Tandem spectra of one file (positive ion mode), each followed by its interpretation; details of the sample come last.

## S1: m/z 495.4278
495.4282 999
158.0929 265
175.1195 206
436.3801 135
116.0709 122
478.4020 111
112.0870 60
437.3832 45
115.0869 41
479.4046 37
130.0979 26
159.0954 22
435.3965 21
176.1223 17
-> Fragment formulas: 436.3801 C27H50NO3+, 175.1195 C6H15N4O2+, 158.0929 C6H12N3O2+, 116.0709 C5H10NO2+. The ion is C28H55N4O3+. (p = 1.00). It comes off at 459 s.

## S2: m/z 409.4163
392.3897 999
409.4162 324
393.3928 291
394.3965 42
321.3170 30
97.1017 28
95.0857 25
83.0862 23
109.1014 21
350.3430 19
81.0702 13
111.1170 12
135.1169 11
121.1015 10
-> The ion is C26H53N2O+. (p = 1.00). It comes off at 465 s.

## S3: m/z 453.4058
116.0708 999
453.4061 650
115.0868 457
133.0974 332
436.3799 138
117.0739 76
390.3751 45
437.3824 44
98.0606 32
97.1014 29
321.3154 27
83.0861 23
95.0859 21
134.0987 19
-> Peaks explained: 133.0974 C5H13N2O2+, 116.0708 C5H10NO2+, 115.0868 C5H11N2O+. C27H53N2O3+; most likely C27H52N2O3 as [M+H]+. No structure assigned. Likely class: Carboxylic acids and derivatives. (p = 0.99). It comes off at 480 s.

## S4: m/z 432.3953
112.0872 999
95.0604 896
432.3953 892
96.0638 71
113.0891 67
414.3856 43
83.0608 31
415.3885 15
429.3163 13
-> C27H50N3O+; most likely C27H49N3O as [M+H]+. No structure assigned. Likely class: Fatty Acyls. (p = 0.99). It comes off at 499 s.
Candidates for C27H49N3O [M+H]+, with the chance of each: CCCCCCCCCCC=CCCCCCCCCCC(=O)NCCc1ncc[nH]1 (in silico) (0.09); other (0.91)

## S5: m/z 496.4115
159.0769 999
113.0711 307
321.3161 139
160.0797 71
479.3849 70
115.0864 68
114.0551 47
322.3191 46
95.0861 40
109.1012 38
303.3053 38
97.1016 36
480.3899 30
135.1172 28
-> The ion is C28H54N3O4+. (p = 0.99). It comes off at 527 s.

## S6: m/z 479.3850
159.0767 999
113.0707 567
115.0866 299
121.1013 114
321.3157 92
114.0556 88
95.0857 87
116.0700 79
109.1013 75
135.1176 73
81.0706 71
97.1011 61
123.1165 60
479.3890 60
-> Tentative composition C28H51N2O4+. (p = 0.67). It comes off at 529 s.

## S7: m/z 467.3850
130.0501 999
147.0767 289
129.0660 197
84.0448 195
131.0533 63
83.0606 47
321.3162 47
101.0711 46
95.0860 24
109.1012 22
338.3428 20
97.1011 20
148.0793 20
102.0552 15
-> The ion is C27H51N2O4+. (p = 0.99). It comes off at 533 s.

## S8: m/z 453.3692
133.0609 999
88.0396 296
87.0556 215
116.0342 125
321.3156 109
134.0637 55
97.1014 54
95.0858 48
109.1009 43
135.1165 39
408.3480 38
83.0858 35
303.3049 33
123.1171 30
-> Fragments: 133.0609 C4H9N2O3+, 88.0396 C3H6NO2+. The ion is C26H49N2O4+. (p = 0.99). It comes off at 535 s.

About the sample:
Instrument: maXis
Method: LC-MS/MS positive mode, maXis Q-ToF
Run type: standard
Material: synthetic N-acyl amide mixture from C22:1 fatty acid
Project: Synthetic mixtures of acyl amides
